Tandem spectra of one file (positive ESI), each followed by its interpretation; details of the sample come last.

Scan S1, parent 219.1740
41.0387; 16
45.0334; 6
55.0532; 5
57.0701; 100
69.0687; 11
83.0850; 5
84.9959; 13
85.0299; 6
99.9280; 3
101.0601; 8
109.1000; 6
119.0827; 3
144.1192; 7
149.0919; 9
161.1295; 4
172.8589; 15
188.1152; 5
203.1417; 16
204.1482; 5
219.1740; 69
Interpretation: Composition C15H23O+; not identified further.
Annotated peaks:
m/z 219.1740 C15H23O+ (precursor)
m/z 203.1417 C14H19O+ loss of CH4
m/z 109.1000 C8H13+
m/z 83.0850 C6H11+
m/z 57.0701 C4H9+
m/z 55.0532 C4H7+
m/z 45.0334 C2H5O+
m/z 41.0387 C3H5+

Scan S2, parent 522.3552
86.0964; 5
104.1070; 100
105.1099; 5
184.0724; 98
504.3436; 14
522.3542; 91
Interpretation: Fragments are those of a lysophosphatidylcholine. Mass fits LPC 18:1, C26H52NO7P, as [M+H]+.
Annotated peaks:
m/z 522.3542 C26H53NO7P+ (precursor)
m/z 504.3436 C26H51NO6P+ loss of H2O
m/z 184.0724 C5H15NO4P+
m/z 104.1070 C5H14NO+
m/z 86.0964 C5H12N+

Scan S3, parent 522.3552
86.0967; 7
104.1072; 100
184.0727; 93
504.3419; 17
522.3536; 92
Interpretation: [M+H]+ of LPC 18:1, C26H52NO7P (rule-based lipid annotation).
Annotated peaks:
m/z 522.3536 C26H53NO7P+ (precursor)
m/z 504.3419 C26H51NO6P+ loss of H2O
m/z 184.0727 C5H15NO4P+
m/z 104.1072 C5H14NO+
m/z 86.0967 C5H12N+

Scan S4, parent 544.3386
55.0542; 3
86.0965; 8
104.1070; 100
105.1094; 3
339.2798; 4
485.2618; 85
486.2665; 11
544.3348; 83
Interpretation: Ion C26H52NNaO7P+, likely [M+Na]+ of C26H52NO7P; structure open. Likely class: Glycerophospholipids.
Annotated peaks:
m/z 544.3348 C26H52NNaO7P+ (precursor)
m/z 485.2618 C23H43NaO7P+ loss of C3H9N
m/z 104.1070 C5H14NO+
m/z 86.0965 C5H12N+

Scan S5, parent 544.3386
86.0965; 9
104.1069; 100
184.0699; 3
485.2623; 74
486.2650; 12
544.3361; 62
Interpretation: LPC 18:1, C26H52NO7P, [M+Na]+ (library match). (lysophosphatidylcholine).
Annotated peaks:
m/z 544.3361 C26H52NNaO7P+ (precursor)
m/z 485.2623 C23H43NaO7P+ loss of C3H9N
m/z 104.1069 C5H14NO+
m/z 86.0965 C5H12N+

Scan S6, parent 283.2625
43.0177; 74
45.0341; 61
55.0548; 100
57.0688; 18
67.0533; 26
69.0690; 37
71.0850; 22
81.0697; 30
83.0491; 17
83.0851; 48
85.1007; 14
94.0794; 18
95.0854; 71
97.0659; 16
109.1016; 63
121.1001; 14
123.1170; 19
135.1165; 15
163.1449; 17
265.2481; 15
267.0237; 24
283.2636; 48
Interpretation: Ion C18H35O2+, likely [M+H]+ of C18H34O2; structure open.
Chance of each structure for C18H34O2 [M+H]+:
octadecane-2,3-dione, CCCCCCCCCCCCCCCC(=O)C(C)=O, p=0.07
not listed, p=0.93
Annotated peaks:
m/z 283.2636 C18H35O2+ (precursor)
m/z 135.1165 C10H15+
m/z 123.1170 C9H15+
m/z 121.1001 C9H13+
m/z 109.1016 C8H13+
m/z 95.0854 C7H11+
m/z 85.1007 C6H13+
m/z 83.0851 C6H11+
m/z 83.0491 C5H7O+
m/z 81.0697 C6H9+
m/z 71.0850 C5H11+
m/z 69.0690 C5H9+
m/z 67.0533 C5H7+
m/z 57.0688 C4H9+
m/z 55.0548 C4H7+
m/z 45.0341 C2H5O+
m/z 43.0177 C2H3O+

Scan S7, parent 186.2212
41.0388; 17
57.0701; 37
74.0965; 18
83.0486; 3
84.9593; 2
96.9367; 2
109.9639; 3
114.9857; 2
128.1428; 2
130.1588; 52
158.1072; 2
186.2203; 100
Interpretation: Composition C12H28N+; not identified further. Likely class: Organonitrogen compounds.
Annotated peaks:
m/z 186.2203 C12H28N+ (precursor)
m/z 130.1588 C8H20N+ loss of C4H8
m/z 128.1428 C8H18N+ loss of C4H10
m/z 74.0965 C4H12N+
m/z 57.0701 C4H9+
m/z 41.0388 C3H5+

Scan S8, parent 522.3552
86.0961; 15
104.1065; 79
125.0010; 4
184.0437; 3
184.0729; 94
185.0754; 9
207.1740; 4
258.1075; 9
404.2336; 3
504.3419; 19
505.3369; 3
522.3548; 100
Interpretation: [M+H]+ of LPC 18:1, C26H52NO7P (rule-based lipid annotation).
Annotated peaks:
m/z 522.3548 C26H53NO7P+ (precursor)
m/z 504.3419 C26H51NO6P+ loss of H2O
m/z 207.1740 C14H23O+
m/z 184.0729 C5H15NO4P+
m/z 104.1065 C5H14NO+
m/z 86.0961 C5H12N+

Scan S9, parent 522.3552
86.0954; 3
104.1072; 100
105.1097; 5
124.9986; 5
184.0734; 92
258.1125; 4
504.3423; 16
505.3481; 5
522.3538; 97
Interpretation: Lipid: LPC 18:1 (C26H52NO7P, [M+H]+).
Annotated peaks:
m/z 522.3538 C26H53NO7P+ (precursor)
m/z 504.3423 C26H51NO6P+ loss of H2O
m/z 184.0734 C5H15NO4P+
m/z 124.9986 C2H6O4P+
m/z 104.1072 C5H14NO+

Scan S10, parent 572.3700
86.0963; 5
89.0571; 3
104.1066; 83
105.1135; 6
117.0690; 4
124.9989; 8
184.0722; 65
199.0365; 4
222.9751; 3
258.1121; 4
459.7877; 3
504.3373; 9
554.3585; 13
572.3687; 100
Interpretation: Fragments are those of a lysophosphatidylcholine. Mass fits LPC 22:4, C30H54NO7P, as [M+H]+.
Annotated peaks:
m/z 572.3687 C30H55NO7P+ (precursor)
m/z 554.3585 C30H53NO6P+ loss of H2O
m/z 258.1121 C15H16NO3+
m/z 199.0365 C5H12O6P+
m/z 184.0722 C5H15NO4P+
m/z 124.9989 C2H6O4P+
m/z 117.0690 C9H9+
m/z 104.1066 C5H14NO+
m/z 86.0963 C5H12N+

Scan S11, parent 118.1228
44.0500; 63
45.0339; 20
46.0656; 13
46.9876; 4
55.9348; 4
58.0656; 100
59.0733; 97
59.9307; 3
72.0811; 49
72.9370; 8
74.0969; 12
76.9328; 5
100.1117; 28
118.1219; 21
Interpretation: [M+H]+ of C6H15NO. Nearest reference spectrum N,N-Diethylethanolamine, CCN(CC)CCO; the fit is partial, so an isomer is as likely. (Organic nitrogen compounds > Organonitrogen compounds).
Annotated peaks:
m/z 118.1219 C6H16NO+ (precursor)
m/z 100.1117 C6H14N+ loss of H2O
m/z 74.0969 C4H12N+ loss of C2H4O
m/z 72.0811 C4H10N+ loss of C2H6O
m/z 58.0656 C3H8N+ loss of C3H8O
m/z 46.0656 C2H8N+ loss of C4H8O
m/z 45.0339 C2H5O+ loss of C4H11N
m/z 44.0500 C2H6N+ loss of C4H10O

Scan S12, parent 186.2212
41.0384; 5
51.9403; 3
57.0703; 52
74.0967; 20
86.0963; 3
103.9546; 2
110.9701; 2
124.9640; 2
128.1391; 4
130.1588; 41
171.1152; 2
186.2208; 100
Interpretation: Composition C12H28N+; not identified further. Likely class: Organonitrogen compounds.
Annotated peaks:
m/z 186.2208 C12H28N+ (precursor)
m/z 130.1588 C8H20N+ loss of C4H8
m/z 86.0963 C5H12N+
m/z 74.0967 C4H12N+
m/z 57.0703 C4H9+
m/z 41.0384 C3H5+

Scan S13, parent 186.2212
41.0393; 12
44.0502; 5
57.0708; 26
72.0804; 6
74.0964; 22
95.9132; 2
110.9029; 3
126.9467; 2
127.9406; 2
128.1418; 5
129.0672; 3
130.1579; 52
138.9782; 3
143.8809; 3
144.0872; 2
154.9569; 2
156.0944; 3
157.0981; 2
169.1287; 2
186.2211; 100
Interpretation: Composition C12H28N+; not identified further. Likely class: Organonitrogen compounds.
Annotated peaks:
m/z 186.2211 C12H28N+ (precursor)
m/z 130.1579 C8H20N+ loss of C4H8
m/z 74.0964 C4H12N+
m/z 72.0804 C4H10N+
m/z 57.0708 C4H9+
m/z 44.0502 C2H6N+
m/z 41.0393 C3H5+

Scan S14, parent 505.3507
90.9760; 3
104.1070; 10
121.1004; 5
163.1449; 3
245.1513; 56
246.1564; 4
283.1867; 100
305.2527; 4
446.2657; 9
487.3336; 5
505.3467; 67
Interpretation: Unassigned.

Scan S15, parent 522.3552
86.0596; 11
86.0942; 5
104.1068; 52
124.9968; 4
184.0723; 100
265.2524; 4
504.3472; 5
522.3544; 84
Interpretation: Level 3: LPC 18:1 | C26H52NO7P | [M+H]+. The chain is known only by its carbons and double bonds.
Annotated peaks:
m/z 522.3544 C26H53NO7P+ (precursor)
m/z 265.2524 C18H33O+
m/z 184.0723 C5H15NO4P+
m/z 104.1068 C5H14NO+
m/z 86.0596 C4H8NO+

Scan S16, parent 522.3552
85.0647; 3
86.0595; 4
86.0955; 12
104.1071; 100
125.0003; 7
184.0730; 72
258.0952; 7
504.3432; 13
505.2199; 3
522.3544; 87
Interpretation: [M+H]+ of LPC 18:1, C26H52NO7P (rule-based lipid annotation).
Annotated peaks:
m/z 522.3544 C26H53NO7P+ (precursor)
m/z 504.3432 C26H51NO6P+ loss of H2O
m/z 184.0730 C5H15NO4P+
m/z 125.0003 C2H6O4P+
m/z 104.1071 C5H14NO+
m/z 86.0955 C5H12N+
m/z 86.0595 C4H8NO+

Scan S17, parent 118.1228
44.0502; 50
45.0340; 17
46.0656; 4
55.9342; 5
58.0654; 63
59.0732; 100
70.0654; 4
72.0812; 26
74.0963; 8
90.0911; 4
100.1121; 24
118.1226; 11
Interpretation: Composition C6H16NO+; not identified further. Likely class: Organonitrogen compounds.
Annotated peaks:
m/z 118.1226 C6H16NO+ (precursor)
m/z 100.1121 C6H14N+ loss of H2O
m/z 74.0963 C4H12N+ loss of C2H4O
m/z 72.0812 C4H10N+ loss of C2H6O
m/z 58.0654 C3H8N+ loss of C3H8O
m/z 46.0656 C2H8N+ loss of C4H8O
m/z 45.0340 C2H5O+ loss of C4H11N
m/z 44.0502 C2H6N+ loss of C4H10O

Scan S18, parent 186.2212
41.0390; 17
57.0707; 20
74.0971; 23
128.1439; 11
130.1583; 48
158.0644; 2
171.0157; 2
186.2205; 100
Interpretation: Composition C12H28N+; not identified further. Likely class: Organonitrogen compounds.
Annotated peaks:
m/z 186.2205 C12H28N+ (precursor)
m/z 130.1583 C8H20N+ loss of C4H8
m/z 128.1439 C8H18N+ loss of C4H10
m/z 74.0971 C4H12N+
m/z 57.0707 C4H9+
m/z 41.0390 C3H5+

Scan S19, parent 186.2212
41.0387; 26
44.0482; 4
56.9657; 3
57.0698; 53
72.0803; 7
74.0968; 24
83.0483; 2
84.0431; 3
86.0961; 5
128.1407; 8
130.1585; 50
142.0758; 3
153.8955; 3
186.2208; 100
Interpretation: Composition C12H28N+; not identified further. Likely class: Organonitrogen compounds.
Annotated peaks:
m/z 186.2208 C12H28N+ (precursor)
m/z 130.1585 C8H20N+ loss of C4H8
m/z 86.0961 C5H12N+
m/z 74.0968 C4H12N+
m/z 72.0803 C4H10N+
m/z 57.0698 C4H9+
m/z 41.0387 C3H5+

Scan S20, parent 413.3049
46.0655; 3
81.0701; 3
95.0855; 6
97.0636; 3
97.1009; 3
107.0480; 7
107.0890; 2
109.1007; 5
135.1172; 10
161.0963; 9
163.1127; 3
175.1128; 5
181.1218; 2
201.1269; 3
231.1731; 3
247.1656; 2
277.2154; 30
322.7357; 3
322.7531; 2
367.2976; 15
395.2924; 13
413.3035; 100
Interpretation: Composition C27H41O3+; not identified further. Likely class: Steroids and steroid derivatives.
Annotated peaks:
m/z 413.3035 C27H41O3+ (precursor)
m/z 395.2924 C27H39O2+ loss of H2O
m/z 367.2976 C26H39O+ loss of CH2O2
m/z 277.2154 C18H29O2+
m/z 231.1731 C16H23O+
m/z 201.1269 C14H17O+
m/z 181.1218 C11H17O2+
m/z 161.0963 C11H13O+
m/z 135.1172 C10H15+
m/z 109.1007 C8H13+
m/z 107.0480 C7H7O+
m/z 97.1009 C7H13+
m/z 97.0636 C6H9O+
m/z 95.0855 C7H11+
m/z 81.0701 C6H9+

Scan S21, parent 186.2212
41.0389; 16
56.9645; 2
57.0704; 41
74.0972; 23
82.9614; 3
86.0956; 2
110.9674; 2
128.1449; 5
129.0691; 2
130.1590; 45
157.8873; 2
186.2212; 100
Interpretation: Composition C12H28N+; not identified further. Likely class: Organonitrogen compounds.
Annotated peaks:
m/z 186.2212 C12H28N+ (precursor)
m/z 130.1590 C8H20N+ loss of C4H8
m/z 86.0956 C5H12N+
m/z 74.0972 C4H12N+
m/z 57.0704 C4H9+
m/z 41.0389 C3H5+

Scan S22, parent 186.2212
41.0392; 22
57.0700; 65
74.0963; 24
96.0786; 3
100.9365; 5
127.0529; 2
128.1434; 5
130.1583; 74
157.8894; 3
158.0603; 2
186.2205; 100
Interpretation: Composition C12H28N+; not identified further. Likely class: Organonitrogen compounds.
Annotated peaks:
m/z 186.2205 C12H28N+ (precursor)
m/z 130.1583 C8H20N+ loss of C4H8
m/z 128.1434 C8H18N+ loss of C4H10
m/z 74.0963 C4H12N+
m/z 57.0700 C4H9+
m/z 41.0392 C3H5+

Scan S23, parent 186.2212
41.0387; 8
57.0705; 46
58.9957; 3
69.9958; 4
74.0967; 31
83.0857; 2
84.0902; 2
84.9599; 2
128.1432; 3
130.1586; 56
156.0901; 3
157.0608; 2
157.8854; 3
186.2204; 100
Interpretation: Composition C12H28N+; not identified further. Likely class: Organonitrogen compounds.
Annotated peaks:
m/z 186.2204 C12H28N+ (precursor)
m/z 130.1586 C8H20N+ loss of C4H8
m/z 128.1432 C8H18N+ loss of C4H10
m/z 83.0857 C6H11+
m/z 74.0967 C4H12N+
m/z 57.0705 C4H9+
m/z 41.0387 C3H5+

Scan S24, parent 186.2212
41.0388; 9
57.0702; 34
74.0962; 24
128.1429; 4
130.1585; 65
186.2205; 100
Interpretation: Composition C12H28N+; not identified further. Likely class: Organonitrogen compounds.
Annotated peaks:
m/z 186.2205 C12H28N+ (precursor)
m/z 130.1585 C8H20N+ loss of C4H8
m/z 128.1429 C8H18N+ loss of C4H10
m/z 74.0962 C4H12N+
m/z 57.0702 C4H9+
m/z 41.0388 C3H5+

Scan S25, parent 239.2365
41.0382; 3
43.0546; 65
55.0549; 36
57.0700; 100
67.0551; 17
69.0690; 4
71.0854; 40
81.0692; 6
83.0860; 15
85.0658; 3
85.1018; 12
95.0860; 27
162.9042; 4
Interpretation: Composition C16H31O+; not identified further. Likely class: Fatty Acyls.
Annotated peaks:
m/z 95.0860 C7H11+
m/z 85.1018 C6H13+
m/z 83.0860 C6H11+
m/z 81.0692 C6H9+
m/z 71.0854 C5H11+
m/z 69.0690 C5H9+
m/z 57.0700 C4H9+
m/z 55.0549 C4H7+
m/z 43.0546 C3H7+

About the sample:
Organism: Homo sapiens
Instrument: 6545 Q-TOF LC/MS
Study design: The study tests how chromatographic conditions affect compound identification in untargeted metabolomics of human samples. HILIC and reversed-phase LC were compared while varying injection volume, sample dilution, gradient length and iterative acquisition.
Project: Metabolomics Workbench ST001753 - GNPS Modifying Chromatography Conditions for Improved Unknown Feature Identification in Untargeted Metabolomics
Keywords: GNPS
